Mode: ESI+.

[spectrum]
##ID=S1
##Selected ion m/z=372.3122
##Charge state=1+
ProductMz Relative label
57.070 8 C4H9+
67.055 6 C5H7+
69.070 8 C5H9+
81.070 8 C6H9+
83.086 9 C6H11+
89.060 10
93.070 14 C7H9+
95.086 7 C7H11+
97.101 9 C7H13+
105.034 6 C7H5O+
107.086 6 C8H11+
109.101 7 C8H13+
125.096 8 C8H13O+
133.086 6
163.075 6 C10H11O2+
306.279 21 C20H36NO+ (loss of CH6O3)
318.280 7 C21H36NO+ (loss of 3 H2O)
324.289 16 C20H38NO2+ (loss of CH4O2)
336.290 100 C21H38NO2+ (loss of 2 H2O)
337.293 23
354.301 40 C21H40NO3+ (loss of H2O)
355.304 11
Interpretation: Tentative composition C21H42NO4+. Estimated probability 0.69. tR 3.8 min.

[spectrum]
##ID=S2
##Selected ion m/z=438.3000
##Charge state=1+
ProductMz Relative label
57.070 19 C4H9+
67.055 6 C5H7+
69.070 9 C5H9+
71.086 16 C5H11+
81.070 16 C6H9+
83.086 12 C6H11+
85.101 11 C6H13+
89.060 10
93.070 6 C7H9+
95.086 22 C7H11+
97.101 13 C7H13+
98.984 12 H4O4P+
109.101 14 C8H13+
111.117 6 C8H15+
123.117 8 C9H15+
133.086 6
137.071 7
149.060 6 C9H9O2+
155.011 100 C3H8O5P+
180.990 15 C4H6O6P+
267.268 7 C18H35O+ (loss of C3H10NO5P)
421.270 8 C21H42O6P+ (loss of NH3)
Interpretation: The ion is C21H45NO6P+. Estimated probability 0.99. tR 3.8 min.
Possible structures for C21H41O6P [M+NH4]+ (probability): CPA(18:0/0:0), CCCCCCCCCCCCCCCCCC(=O)OCC1COP(=O)(O)O1 0.45; CCCCCCCC=CCCCCCCCCC1OCC(COP(=O)(O)O)O1 0.03; none of these 0.52

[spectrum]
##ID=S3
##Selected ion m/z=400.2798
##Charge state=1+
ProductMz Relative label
57.070 10 C4H9+
69.070 10 C5H9+
81.070 14 C6H9+
87.055 22 C3H7N2O+
93.070 8 C7H9+
95.086 15 C7H11+
97.101 8 C7H13+
107.086 9 C8H11+
109.101 15 C8H13+
121.101 8 C9H13+
123.008 8
133.061 100 C4H9N2O3+
141.018 27 C6H5O4+
149.060 15 C9H9O2+
159.029 20 C6H7O5+
169.013 21 C7H5O5+
187.024 35
197.012 12
215.019 14
320.294 9
382.295 9
383.336 8
Interpretation: C20H38N3O5+; most likely C20H37N3O5 as [M+H]+. No structure assigned. Likely class: Carboxylic acids and derivatives. Estimated probability 0.92. tR 3.9 min.
Possible structures for C20H37N3O5 [M+H]+ (probability): CCCCCCCCCCCCCC(=O)NCC(=O)NC(CC(N)=O)C(=O)O 0.44; none of these 0.56

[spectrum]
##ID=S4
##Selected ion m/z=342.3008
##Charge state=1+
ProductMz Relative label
57.070 7 C4H9+
60.045 9 C2H6NO+
67.055 8 C5H7+
69.070 9 C5H9+
81.070 11 C6H9+
83.086 8 C6H11+
93.070 6 C7H9+
95.086 11 C7H11+
97.101 7 C7H13+
105.034 19 C7H5O+
109.101 7 C8H13+
121.101 6 C9H13+
124.076 15 C7H10NO+
163.076 23
276.268 15 C19H34N+ (loss of CH6O3)
284.294 6 C18H38NO+ (loss of C2H2O2)
294.279 11 C19H36NO+ (loss of CH4O2)
302.305 6
306.279 100 C20H36NO+ (loss of 2 H2O)
307.283 24
324.290 63 C20H38NO2+ (loss of H2O)
325.293 15
Interpretation: C20H40NO3+; most likely C20H39NO3 as [M+H]+. No structure assigned. Estimated probability 0.95. tR 3.9 min.

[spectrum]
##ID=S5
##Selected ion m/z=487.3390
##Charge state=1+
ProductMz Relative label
59.050 90 C3H7O+
67.055 42 C5H7+
69.070 60 C5H9+
71.086 39 C5H11+
81.070 94 C6H9+
83.086 46 C6H11+
91.054 37 C7H7+
93.070 100 C7H9+
95.086 93 C7H11+
97.101 43 C7H13+
107.086 84 C8H11+
109.101 82 C8H13+
111.081 44 C7H11O+
119.086 45 C9H11+
121.101 67 C9H13+
123.080 43 C8H11O+
123.117 38 C9H15+
125.096 69 C8H13O+
133.101 54 C10H13+
135.117 45 C10H15+
149.060 36 C9H9O2+
441.338 48 C29H45O3+ (loss of CH2O2)
Interpretation: The ion is C30H47O5+. Estimated probability 0.96. tR 4.0 min.

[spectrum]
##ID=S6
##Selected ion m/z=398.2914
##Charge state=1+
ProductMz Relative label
57.070 17 C4H9+
67.055 38 C5H7+
69.070 13 C5H9+
71.086 16 C5H11+
81.070 20 C6H9+
83.086 13 C6H11+
85.101 10 C6H13+
89.060 10
93.070 12 C7H9+
95.086 25 C7H11+
97.101 14 C7H13+
100.039 12
107.086 13 C8H11+
109.101 20 C8H13+
118.050 23
121.101 10 C9H13+
122.060 27
125.096 13 C8H13O+
209.117 39 C12H17O3+ (loss of C10H23NO2)
277.105 11
380.277 12
398.290 100 C22H40NO5+ (precursor)
Interpretation: The ion is C22H40NO5+. Estimated probability 0.99. tR 4.0 min.

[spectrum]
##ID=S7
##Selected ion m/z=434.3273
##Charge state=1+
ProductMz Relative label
57.070 7 C4H9+
71.086 6 C5H11+
81.070 4 C6H9+
85.101 4 C6H13+
88.039 14 C3H6NO2+
95.086 3 C7H11+
137.060 48 C8H9O2+
138.063 4
139.039 4 C7H7O3+
149.060 4 C9H9O2+
161.060 11 C10H9O2+
163.076 5 C10H11O2+
166.086 5 C9H12NO2+
175.076 13 C11H11O2+
207.065 4 C11H11O4+
209.060 5
240.269 4 C16H34N+ (loss of C10H10O4)
343.263 4 C23H35O2+ (loss of C3H9NO2)
371.295 4 C25H39O2+ (loss of CH5NO2)
388.321 51 C25H42NO2+ (loss of CH2O2)
389.325 14
434.327 100 C26H44NO4+ (precursor)
Interpretation: The ion is C26H44NO4+. Estimated probability 0.99. tR 4.1 min.

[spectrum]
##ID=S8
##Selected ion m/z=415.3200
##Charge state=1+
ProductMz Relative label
69.070 14 C5H9+
81.070 26 C6H9+
89.060 15
93.070 11 C7H9+
95.086 24 C7H11+
97.065 26 C6H9O+
107.086 17 C8H11+
109.101 25 C8H13+
119.086 19 C9H11+
121.101 15 C9H13+
127.112 10
133.101 15 C10H13+
135.117 23 C10H15+
147.117 11 C11H15+
149.060 14 C9H9O2+
149.133 10 C11H17+
159.117 9 C12H15+
161.096 12 C11H13O+
163.149 9 C12H19+
175.112 11 C12H15O+
397.310 25 C27H41O2+ (loss of H2O)
415.322 100 C27H43O3+ (precursor)
Interpretation: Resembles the [M+H-H2O]+ spectrum of cholestan-6-oxo-3,5-diol (LMST01010126) (CC(C)CCCC(C)C1CCC2C3CC(=O)C4(O)CC(O)CCC4(C)C3CCC12C, m/z 401.3414); the precursor differs by +O -H2. Ion formula C27H43O3+. The link is tentative. tR 4.2 min.

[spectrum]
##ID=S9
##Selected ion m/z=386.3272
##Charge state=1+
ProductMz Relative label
57.070 6 C4H9+
67.055 7 C5H7+
69.070 5 C5H9+
81.070 9 C6H9+
83.086 6 C6H11+
93.070 6 C7H9+
94.065 7 C6H8N+
95.086 11 C7H11+
97.101 5 C7H13+
109.101 7 C8H13+
142.086 7 C7H12NO2+
163.076 6 C10H11O2+
264.268 11 C18H34N+ (loss of C4H10O4)
276.268 15 C19H34N+ (loss of C3H10O4)
310.274 8 C19H36NO2+ (loss of C3H8O2)
322.274 15 C20H36NO2+ (loss of C2H8O2)
338.305 100 C21H40NO2+ (loss of CH4O2)
339.309 27
350.306 48 C22H40NO2+ (loss of 2 H2O)
351.309 14
368.316 36 C22H42NO3+ (loss of H2O)
369.320 10
Interpretation: Tentative composition C22H44NO4+. Estimated probability 0.76. tR 4.2 min.

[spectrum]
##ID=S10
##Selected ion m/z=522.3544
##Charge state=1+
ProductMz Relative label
60.081 5 C3H10N+
86.097 18 C5H12N+
89.060 4
104.107 89 C5H14NO+
105.110 3
125.000 6 C2H6O4P+
184.074 100 C5H15NO4P+
185.077 5
504.344 4 C26H51NO6P+ (loss of H2O)
522.355 12 C26H53NO7P+ (precursor)
Interpretation: [M+H]+ of LPC 18:1, C26H52NO7P (rule-based lipid annotation). tR 4.2 min.

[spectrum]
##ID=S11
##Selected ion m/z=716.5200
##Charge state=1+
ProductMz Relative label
57.070 60 C4H9+
59.050 10 C3H7O+
69.070 7 C5H9+
71.086 59 C5H11+
73.065 8 C4H9O+
83.086 6 C6H11+
85.101 40 C6H13+
87.044 33 C4H7O2+
89.060 98 C4H9O2+
97.101 6 C7H13+
99.117 6 C7H15+
103.039 100 C4H7O3+
103.075 11 C5H11O2+
117.091 10 C6H13O2+
131.070 13 C6H11O3+
133.086 60 C6H13O3+
147.065 11 C6H11O4+
177.112 16 C8H17O4+
184.074 10 C9H12O4+•
191.092 6 C8H15O5+
235.118 6 C10H19O6+
285.243 6 C17H33O3+
Interpretation: C35H74NO13+; most likely C35H70O13 as [M+NH4]+. No structure assigned. Estimated probability 0.93. tR 4.6 min.
Possible structures for C35H70O13 [M+NH4]+ (probability): CCCCCCCCCCCCCOCCOCCOCCOCCOCCOCCOCCOCCOCCOCCOCC(=O)O 0.49; none of these 0.51

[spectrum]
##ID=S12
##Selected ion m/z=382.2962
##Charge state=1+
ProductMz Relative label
57.070 7 C4H9+
69.070 7 C5H9+
71.086 8 C5H11+
81.070 21 C6H9+
83.086 8 C6H11+
95.086 14 C7H11+
97.101 9 C7H13+
109.101 8 C8H13+
124.076 8 C7H10NO+
133.101 13 C10H13+
145.101 17 C11H13+
147.117 9 C11H15+
159.117 15 C12H15+
262.253 9 C18H32N+ (loss of C4H8O4)
264.268 20 C18H34N+ (loss of C4H6O4)
292.263 14 C19H34NO+ (loss of C3H6O3)
293.271 25
294.276 8
322.274 12 C20H36NO2+ (loss of C2H4O2)
352.285 35 C21H38NO3+ (loss of CH2O)
353.288 8
382.296 100 C22H40NO4+ (precursor)
Interpretation: The ion is C22H40NO4+. Estimated probability 0.98. tR 4.8 min.

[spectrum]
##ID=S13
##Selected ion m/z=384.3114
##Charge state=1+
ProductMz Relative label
57.070 9 C4H9+
59.050 3 C3H7O+
60.045 4
67.055 6 C5H7+
69.070 7 C5H9+
71.086 7 C5H11+
81.070 12 C6H9+
83.086 7 C6H11+
93.070 5 C7H9+
95.086 13 C7H11+
97.101 4 C7H13+
100.040 4
107.085 4 C8H11+
109.101 9 C8H13+
121.101 4 C9H13+
123.117 5 C9H15+
135.117 5 C10H15+
147.117 4 C11H15+
338.306 4 C21H40NO2+ (loss of CH2O2)
365.310 4
366.299 4 C22H40NO3+ (loss of H2O)
384.313 100 C22H42NO4+ (precursor)
Interpretation: The ion is C22H42NO4+. Estimated probability 1.00. tR 4.9 min.

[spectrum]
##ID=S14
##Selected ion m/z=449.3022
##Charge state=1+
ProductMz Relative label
57.070 14 C4H9+
69.070 6 C5H9+
71.086 12 C5H11+
81.070 10 C6H9+
83.086 7 C6H11+
85.101 8 C6H13+
87.044 4 C4H7O2+
89.060 13
93.070 4 C7H9+
95.086 10 C7H11+
97.101 7 C7H13+
98.984 5
101.060 9 C5H9O2+
107.086 5 C8H11+
109.101 8 C8H13+
123.117 5 C9H15+
133.086 8
135.117 4 C10H15+
155.010 10
362.257 5 C24H35NaO+•
431.353 7
449.302 100 C28H42NaO3+ (precursor)
Interpretation: C28H42NaO3+; most likely C28H42O3 as [M+Na]+. No structure assigned. Another ion of the same compound would help confirm this. Estimated probability 0.92. tR 5.1 min.

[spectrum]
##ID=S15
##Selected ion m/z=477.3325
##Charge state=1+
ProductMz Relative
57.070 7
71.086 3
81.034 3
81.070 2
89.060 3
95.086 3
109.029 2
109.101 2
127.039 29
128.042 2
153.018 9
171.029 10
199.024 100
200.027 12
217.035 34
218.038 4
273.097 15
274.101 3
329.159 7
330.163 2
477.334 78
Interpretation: No confident match or formula. tR 5.1 min.

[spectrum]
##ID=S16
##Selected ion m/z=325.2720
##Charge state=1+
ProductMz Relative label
57.070 19 C4H9+
67.055 9 C5H7+
69.070 9 C5H9+
71.086 10 C5H11+
79.054 5 C6H7+
81.070 19 C6H9+
83.086 7 C6H11+
85.101 5 C6H13+
87.044 13
95.086 22 C7H11+
97.101 7 C7H13+
107.086 6 C8H11+
109.101 17 C8H13+
121.101 8 C9H13+
123.117 9 C9H15+
127.112 6 C8H15O+ (loss of C12H22O2)
135.117 5 C10H15+ (loss of C10H22O3)
169.122 9 C10H17O2+ (loss of C10H20O)
261.895 5
279.232 13
307.263 4 C20H35O2+ (loss of H2O)
325.272 100 C20H37O3+ (precursor)
Interpretation: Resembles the [M+H]+ spectrum of FA 18:1 (m/z 283.2632); the precursor differs by +C2H2O. That gives C20H36O3 ([M+H]+). The formula is firmer than the structure. tR 5.2 min.

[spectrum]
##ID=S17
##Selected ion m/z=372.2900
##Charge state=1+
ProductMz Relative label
55.055 7 C4H7+
57.070 8 C4H9+
67.055 8 C5H7+
69.070 12 C5H9+
71.086 5 C5H11+
73.029 7 C3H5O2+
76.022 11 C2H6NS+
81.070 17 C6H9+
83.086 16 C6H11+
87.026 14 C4H7S+
89.060 13
95.086 20 C7H11+
97.101 12 C7H13+
101.042 6 C5H9S+
109.101 12 C8H13+
133.086 8
268.299 29 C18H38N+ (loss of C3H4O2S)
269.304 7
283.243 5
326.288 17 C20H40NS+ (loss of CH2O2)
355.267 9 C21H39O2S+ (loss of NH3)
372.293 100 C21H42NO2S+ (precursor)
Interpretation: C21H42NO2S+; most likely C21H41NO2S as [M+H]+. No structure assigned. Likely class: Carboxylic acids and derivatives. Estimated probability 0.91. tR 5.4 min.
Possible structures for C21H41NO2S [M+H]+ (probability): CCCCCCCCCCCCCCCCCC1NC(C(=O)O)CS1 (in silico) 0.20; none of these 0.80

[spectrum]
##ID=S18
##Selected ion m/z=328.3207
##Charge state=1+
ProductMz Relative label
55.055 26 C4H7+
57.070 55 C4H9+
69.070 64 C5H9+
71.086 40 C5H11+
73.029 13 C3H5O2+
81.070 28 C6H9+
83.086 64 C6H11+
85.102 17 C6H13+
89.060 36
93.070 16 C7H9+
95.086 38 C7H11+
97.101 73 C7H13+
100.076 14 C5H10NO+
107.086 12 C8H11+
109.101 18 C8H13+
111.117 26 C8H15+
121.101 23 C9H13+
133.086 23
135.117 20 C10H15+ (loss of C10H27NO2)
283.175 16
310.310 22 C20H40NO+ (loss of H2O)
328.321 100 C20H42NO2+ (precursor)
Interpretation: The ion is C20H42NO2+. Likely class: Fatty Acyls. Estimated probability 1.00. tR 5.4 min.

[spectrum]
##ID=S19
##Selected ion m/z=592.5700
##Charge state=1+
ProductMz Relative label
57.070 3
67.055 3
69.070 2
71.086 3
79.054 2
81.070 5 C6H9+
82.065 4
83.086 3
89.060 3
93.070 2
95.086 5 C7H11+
107.086 2
109.101 4
121.101 3
250.253 8 C17H32N+
262.253 100 C18H32N+
263.256 15
264.267 3
280.263 11 C18H34NO+
281.267 2
310.310 3
574.556 4 C38H72NO2+ (loss of H2O)
Interpretation: C38H74NO3+; most likely C38H73NO3 as [M+H]+. No structure assigned. Likely class: Fatty Acyls. Estimated probability 0.97. tR 5.7 min.

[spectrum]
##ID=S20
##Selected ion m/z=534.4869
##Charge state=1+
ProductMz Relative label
57.070 9 C4H9+
60.045 100 C2H6NO+
67.055 10 C5H7+
69.070 6 C5H9+
71.086 8 C5H11+
81.070 13 C6H9+
83.086 7 C6H11+
85.101 7 C6H13+
89.060 9
95.086 9 C7H11+
109.101 7 C8H13+
113.059 10 C6H9O2+
121.101 9 C9H13+
211.169 21 C13H23O2+
252.231 6 C16H30NO+
260.237 7 C18H30N+
262.253 26 C18H32N+
278.248 13 C18H32NO+
280.263 47 C18H34NO+
281.268 7
296.257 9 C18H34NO2+
298.273 9 C18H36NO2+
Interpretation: Formula C34H63NO3 ([M+H]+), rings plus double bonds: 4. No structure assigned. tR 5.8 min.

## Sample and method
Source: Homo sapiens
Instrument: Q Exactive
This injection: extract: ethanol-water (9:1); method: C18 reverse phase, positive ESI, Q Exactive; material: feces; time: day 0
